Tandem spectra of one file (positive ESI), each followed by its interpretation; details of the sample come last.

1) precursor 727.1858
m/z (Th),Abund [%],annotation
97.0285,4,
107.0493,2,
115.0391,1,
147.0438,100,C9H7O2+
163.0387,5,
177.0546,2,C10H9O3+
201.0542,29,C12H9O3+
207.0648,2,
243.0642,1,C14H11O4+
261.0753,78,C14H13O5+
279.0857,27,C14H15O6+
287.0544,52,C15H11O6+
Annotation?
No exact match. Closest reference: a known compound, O=C(C=Cc1ccc(O)cc1)OC1C(Oc2c(-c3ccc(O)cc3)oc3cc(OC4OC(CO)C(O)C(O)C4O)cc(O)c3c2=O)OC(CO)C(O)C1O ([M+H]+ 757.1974), shifted by -30.0106 (-CH2O). Ion C35H35O17+, neutral C35H34O17. The link is tentative. Eluted at 4.9 min.

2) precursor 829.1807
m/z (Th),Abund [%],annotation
69.0340,2,
97.0287,10,C5H5O2+
115.0391,13,C5H7O3+
123.0440,2,
147.0438,46,C9H7O2+
163.0387,100,C9H7O3+
201.0543,17,C12H9O3+
213.0540,5,C13H9O3+
217.0493,25,C12H9O4+
231.0655,4,
241.0493,6,C14H9O4+
259.0591,5,C14H11O5+
261.0753,43,C14H13O5+
277.0701,83,C14H13O6+
279.0856,13,C14H15O6+
287.0543,14,C15H11O6+
295.0808,40,C14H15O7+
303.0493,7,C15H11O7+
Annotation?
The ion is C38H37O21+. Likely class: Flavonoids. Confidence 0.95. Eluted at 4.9 min.

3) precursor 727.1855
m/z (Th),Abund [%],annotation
97.0286,4,
107.0493,3,
115.0392,1,
147.0438,100,C9H7O2+
163.0384,3,
201.0543,30,C12H9O3+
243.0640,1,
261.0753,77,C14H13O5+
279.0858,22,C14H15O6+
287.0544,64,C15H11O6+
Annotation?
The ion is C35H35O17+. Likely class: Flavonoids. Confidence 1.00. Eluted at 4.9 min.

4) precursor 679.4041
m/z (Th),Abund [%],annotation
73.0290,52,C3H5O2+
95.0858,31,C7H11+
97.0651,23,C6H9O+
107.0856,20,C8H11+
109.1013,22,C8H13+
125.0961,18,C8H13O+
149.0959,18,C10H13O+
237.1633,19,C18H21+
239.1787,20,C18H23+
335.2361,20,C24H31O+
361.2516,21,C26H33O+
379.2621,56,C26H35O2+
397.2727,36,C26H37O3+
415.2974,24,
433.3094,55,
451.3203,67,C30H43O3+
547.3258,100,C31H47O8+ (loss of C6H12O3)
601.3723,33,C35H53O8+ (loss of C2H6O3)
Best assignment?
C37H59O11+; most likely C37H58O11 as [M+H]+. No structure assigned. Likely class: Steroids and steroid derivatives. Confidence 0.95. Eluted at 4.9 min.

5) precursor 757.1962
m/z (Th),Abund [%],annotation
97.0286,3,
137.0592,2,
145.0282,2,
163.0383,4,
177.0543,100,C10H9O3+
231.0647,26,C13H11O4+
273.0756,2,
287.0543,46,C15H11O6+
291.0856,88,C15H15O6+
309.0962,40,C15H17O7+
747.5739,1,
What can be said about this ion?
The ion is C36H37O18+. Likely class: Flavonoids. Confidence 0.99. Eluted at 4.9 min.

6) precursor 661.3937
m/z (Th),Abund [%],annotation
73.0290,23,C3H5O2+
95.0859,26,C7H11+
125.0961,24,C8H13O+
149.0957,20,C10H13O+
187.1478,20,C14H19+
225.1633,23,C17H21+
243.1740,27,C17H23O+
251.1790,26,C19H23+
269.1897,22,C19H25O+
379.2627,44,C26H35O2+
397.2728,33,C26H37O3+
415.2969,45,
433.3097,99,C30H41O2+
451.3202,100,C30H43O3+
469.3320,43,C30H45O4+ (loss of C7H12O6)
583.3616,29,C35H51O7+ (loss of C2H6O3)
601.3736,29,C35H53O8+ (loss of C2H4O2)
661.3932,54,C37H57O10+ precursor
Best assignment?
The ion is C37H57O10+. Confidence 1.00. Eluted at 5.0 min.

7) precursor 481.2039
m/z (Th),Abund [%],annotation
119.0856,1,
133.1011,1,
175.1479,7,C13H19+
203.0520,1,
227.0526,2,
245.0627,4,C8H14NaO7+
271.0423,3,
287.0375,1,
289.0524,75,C9H14NaO9+ (loss of C13H20O)
377.1928,2,
395.2025,3,
419.2032,4,C21H32NaO7+ (loss of CH2O3)
437.2141,19,C21H34NaO8+ (loss of CO2)
445.3346,1,
463.1930,22,C22H32NaO9+ (loss of H2O)
481.2039,100,C22H34NaO10+ precursor
What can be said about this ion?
C22H34NaO10+; most likely C22H34O10 as [M+Na]+. No structure assigned. Confidence 0.99. Eluted at 5.0 min.
Candidates for C22H34O10 [M+Na]+, with the chance of each: CC1=CC(O)CC(C)(C)C1C=CC(C)OC1OC(COC(=O)CC(=O)O)C(O)C(O)C1O (in silico) (10%) | CC1=C(C=CC(C)O)C(C)(C)CC(OC2OC(COC(=O)CC(=O)O)C(O)C(O)C2O)C1 (in silico) (4%) | not listed (86%)

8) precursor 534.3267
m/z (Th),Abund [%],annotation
119.0853,6,C9H11+
145.1011,6,C11H13+
159.1166,11,C12H15+
163.0386,9,
175.1479,37,C13H19+
177.1270,6,C12H17O+
185.1319,6,C14H17+
199.1475,8,C15H19+
203.1431,7,C14H19O+
241.1945,5,C18H25+
253.1947,6,
255.2100,10,C19H27+
265.1946,25,C20H25+
271.2054,19,C19H27O+
283.2052,89,C20H27O+
301.2156,100,
319.2262,49,
337.2361,12,C20H33O4+ (loss of C6H15NO6)
What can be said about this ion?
Level 3: related to the [M+NH4]+ ion of Atractyloside A, CC(C)(OC1OC(CO)C(O)C(O)C1O)C1CCC(O)(CO)C2CC(=O)C(C)(O)C2C1, with +C5H8 (+68.0626 Da). Formula C26H44O10, [M+NH4]+. The formula is firmer than the structure. Eluted at 5.0 min.

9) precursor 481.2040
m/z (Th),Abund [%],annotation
119.0858,2,
126.9999,1,
133.1012,3,
163.0392,2,
175.1479,7,C13H19+
185.0411,1,
227.0517,2,
245.0627,4,
271.0418,3,
287.0369,1,
289.0524,100,C9H14NaO9+ (loss of C13H20O)
317.0846,2,
377.1930,2,
395.2041,3,
419.2035,4,C21H32NaO7+ (loss of CH2O3)
437.2140,18,C21H34NaO8+ (loss of CO2)
463.1928,19,C22H32NaO9+ (loss of H2O)
481.2043,99,C22H34NaO10+ precursor
What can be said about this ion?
C22H34NaO10+; most likely C22H34O10 as [M+Na]+. No structure assigned. Confidence 0.99. Eluted at 5.0 min.
Candidates for C22H34O10 [M+Na]+, with the chance of each: CC1=CC(O)CC(C)(C)C1C=CC(C)OC1OC(COC(=O)CC(=O)O)C(O)C(O)C1O (in silico) (10%) | CC1=C(C=CC(C)O)C(C)(C)CC(OC2OC(COC(=O)CC(=O)O)C(O)C(O)C2O)C1 (in silico) (4%) | not listed (86%)

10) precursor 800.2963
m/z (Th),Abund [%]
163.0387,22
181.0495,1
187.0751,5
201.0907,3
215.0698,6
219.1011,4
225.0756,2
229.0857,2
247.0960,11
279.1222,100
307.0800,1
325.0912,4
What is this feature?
Unknown. Eluted at 5.0 min.

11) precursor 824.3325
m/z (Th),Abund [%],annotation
149.0595,11,C9H9O2+
153.0912,4,C9H13O2+
167.0700,39,C9H11O3+
177.0545,15,C10H9O3+
181.0493,21,C9H9O4+
181.0856,19,C10H13O3+
191.0700,39,C11H11O3+
193.0860,5,C11H13O3+
209.0805,100,C11H13O4+
211.0964,4,C11H15O4+
219.1013,5,C13H15O3+
233.0803,4,
235.0963,5,C13H15O4+
263.0912,16,C14H15O5+
287.0552,5,C15H11O6+
357.1313,5,
385.1268,9,C21H21O7+
417.1539,21,C22H25O8+
What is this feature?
C39H54NO18+; most likely C39H50O18 as [M+NH4]+. No structure assigned. Likely class: Lignan glycosides. Confidence 0.98. Eluted at 5.0 min.
Candidates for C39H50O18 [M+NH4]+, with the chance of each: COc1cc(C2OCC3C(c4cc(OC)c(OC(CO)C(O)c5cc(OC)c(OC6OC(CO)C(O)C(O)C6O)c(OC)c5)c(OC)c4)OCC23)cc(OC)c1O (9%) | COc1cc(C(O)C(CO)Oc2c(OC)cc(C3OCC4C(c5cc(OC)c(OC6OC(CO)C(O)C(O)C6O)c(OC)c5)OCC34)cc2OC)cc(OC)c1O (7%) | not listed (84%)

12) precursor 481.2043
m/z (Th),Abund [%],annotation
127.0000,4,
133.1009,2,
135.1165,2,
143.0309,2,
163.0387,6,C9H7O3+
175.1480,9,C13H19+
185.0422,3,
227.0518,4,C8H12NaO6+
245.0624,3,
271.0427,4,C9H12NaO8+
289.0524,100,C9H14NaO9+ (loss of C13H20O)
377.1934,6,C19H30NaO6+ (loss of C3H4O4)
395.2039,6,C19H32NaO7+ (loss of C3H2O3)
407.0941,3,
419.2048,3,
437.2144,15,C21H34NaO8+ (loss of CO2)
463.1935,24,C22H32NaO9+ (loss of H2O)
481.2045,75,C22H34NaO10+ precursor
Annotation?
C22H34NaO10+; most likely C22H34O10 as [M+Na]+. No structure assigned. Confidence 0.98. Eluted at 5.0 min.
Candidates for C22H34O10 [M+Na]+, with the chance of each: CC1=CC(O)CC(C)(C)C1C=CC(C)OC1OC(COC(=O)CC(=O)O)C(O)C(O)C1O (in silico) (10%) | CC1=C(C=CC(C)O)C(C)(C)CC(OC2OC(COC(=O)CC(=O)O)C(O)C(O)C2O)C1 (in silico) (4%) | not listed (86%)

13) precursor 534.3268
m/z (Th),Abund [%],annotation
85.0288,9,C4H5O2+
109.1013,8,C8H13+
121.1015,8,
159.1166,11,C12H15+
163.0385,12,C9H7O3+
171.1164,7,C13H15+
183.1162,13,C14H15+
185.1320,13,C14H17+
199.1477,22,C15H19+
203.1424,11,C14H19O+
225.1632,8,C17H21+
253.1946,10,C19H25+
255.2103,25,C19H27+
265.1943,45,C20H25+
271.2049,24,C19H27O+
283.2051,100,C20H27O+
301.2159,85,
319.2262,23,
Which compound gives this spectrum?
C26H48NO10+; most likely C26H44O10 as [M+NH4]+. No structure assigned. Likely class: Prenol lipids. Confidence 0.96. Eluted at 5.0 min.

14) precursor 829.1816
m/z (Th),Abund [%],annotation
69.0340,2,
97.0286,10,C5H5O2+
115.0391,14,C5H7O3+
123.0440,3,
147.0439,3,
163.0387,100,C9H7O3+
167.0338,1,
201.0542,2,
213.0544,6,C13H9O3+
215.0701,1,
217.0491,27,C12H9O4+
231.0647,5,C13H11O4+
241.0490,6,C14H9O4+
259.0598,4,C14H11O5+
277.0702,96,C14H13O6+
287.0544,65,C15H11O6+
295.0806,51,C14H15O7+
What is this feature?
The ion is C38H37O21+. Likely class: Flavonoids. Confidence 0.95. Eluted at 5.0 min.

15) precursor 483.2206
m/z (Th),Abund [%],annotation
85.0289,5,C4H5O2+
97.0286,2,C5H5O2+
127.0002,2,C3H4NaO4+
127.0389,13,C6H7O3+
145.0492,6,C6H9O4+
149.0958,2,C10H13O+
161.0958,4,C11H13O+
179.1062,2,C11H15O2+
217.1583,34,C15H21O+
231.0496,2,C9H11O7+
235.1672,3,C13H24NaO2+
249.0610,2,C9H13O8+
271.0420,3,C9H12NaO8+
289.0523,6,C9H14NaO9+ (loss of C13H22O)
379.2085,5,C19H32NaO6+ (loss of C3H4O4)
397.2195,3,C19H34NaO7+ (loss of C3H2O3)
439.2296,17,C21H36NaO8+ (loss of CO2)
483.2195,100,C22H36NaO10+ precursor
Best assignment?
C22H36NaO10+; most likely C22H36O10 as [M+Na]+. No structure assigned. Confidence 0.99. Eluted at 5.0 min.

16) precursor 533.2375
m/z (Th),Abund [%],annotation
81.0703,7,C6H9+
83.0860,2,
109.0649,43,C7H9O+
109.1013,2,
123.1168,3,
135.0802,1,
149.1323,3,
153.0907,2,
163.0387,100,C9H7O3+
167.1430,3,
181.0491,2,
191.1427,13,C13H19O+
209.1529,3,
307.0806,8,C15H15O7+
325.0904,2,
353.1957,3,
367.1017,2,
533.2414,3,C28H37O10+ precursor
Which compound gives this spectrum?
The ion is C28H37O10+. Confidence 0.99. Eluted at 5.1 min.

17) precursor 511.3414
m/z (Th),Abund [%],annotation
95.0858,29,C7H11+
107.0857,17,C8H11+
109.1012,20,C8H13+
119.0856,12,C9H11+
123.0805,11,C8H11O+
125.0961,26,C8H13O+
177.1270,23,C12H17O+
183.1167,11,C14H15+
237.1633,20,C18H21+
255.1741,21,C18H23O+
379.2629,19,C26H35O2+ (loss of C6H12O3)
397.2740,14,C26H37O3+ (loss of C6H10O2)
415.2987,40,C30H39O+ (loss of C2H8O4)
433.3098,100,C30H41O2+ (loss of C2H6O3)
451.3200,64,C30H43O3+ (loss of C2H4O2)
467.1879,15,
493.3304,13,C32H45O4+ (loss of H2O)
511.3418,31,C32H47O5+ precursor
Identity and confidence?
The ion is C32H47O5+. Confidence 1.00. Eluted at 5.1 min.

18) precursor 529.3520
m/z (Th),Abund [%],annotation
95.0858,28,C7H11+
97.0652,10,C6H9O+
107.0854,12,C8H11+
109.1012,13,C8H13+
119.0855,11,C9H11+
121.1014,13,
123.0803,15,C8H11O+
125.0962,24,C8H13O+
149.0961,15,C10H13O+
159.1167,11,C12H15+
255.1737,22,C18H23O+
379.2622,18,C26H35O2+ (loss of C6H14O4)
397.2729,63,C26H37O3+ (loss of C6H12O3)
415.2985,17,C30H39O+ (loss of C2H10O5)
433.3092,72,C30H41O2+ (loss of C2H8O4)
451.3197,100,C30H43O3+ (loss of C2H6O3)
469.3301,30,C30H45O4+ (loss of C2H4O2)
511.3418,18,C32H47O5+ (loss of H2O)
Which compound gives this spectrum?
The ion is C32H49O6+. Confidence 0.98. Eluted at 5.1 min.

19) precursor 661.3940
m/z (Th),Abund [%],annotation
95.0859,26,C7H11+
123.0803,22,C8H11O+
125.0960,18,C8H13O+
163.0388,25,C9H7O3+
177.0542,34,C10H9O3+
177.1275,22,C12H17O+
237.1634,20,C18H21+
255.1729,32,
361.2525,18,C26H33O+
379.2621,46,C26H35O2+
397.2729,92,C26H37O3+
415.2990,33,
433.3100,100,C30H41O2+
451.3206,99,C30H43O3+
469.3334,27,C30H45O4+ (loss of C7H12O6)
511.3462,38,C25H51O10+ (loss of C12H6)
583.3610,21,C35H51O7+ (loss of C2H6O3)
601.3714,25,C35H53O8+ (loss of C2H4O2)
Which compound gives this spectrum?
The ion is C37H57O10+. Confidence 1.00. Eluted at 5.1 min.

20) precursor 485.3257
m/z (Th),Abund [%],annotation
71.0498,9,C4H7O+
83.0494,10,C5H7O+
95.0859,22,C7H11+
107.0856,11,C8H11+
121.1013,15,
123.0803,18,C8H11O+
125.0963,13,C8H13O+
149.0957,9,C10H13O+
159.1171,9,C12H15+
163.0389,22,C9H7O3+
239.1796,11,C18H23+
295.0597,10,
377.2469,22,
395.2574,27,C26H35O3+ (loss of C4H10O2)
431.2945,22,C30H39O2+ (loss of 3 H2O)
449.3042,60,C30H41O3+ (loss of 2 H2O)
467.3151,84,C30H43O4+ (loss of H2O)
485.3255,100,C30H45O5+ precursor
What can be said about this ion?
The ion is C30H45O5+. Confidence 1.00. Eluted at 5.1 min.

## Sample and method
Organism: Actaea racemosa
Mass spectrometer: Orbitrap Fusion
Sample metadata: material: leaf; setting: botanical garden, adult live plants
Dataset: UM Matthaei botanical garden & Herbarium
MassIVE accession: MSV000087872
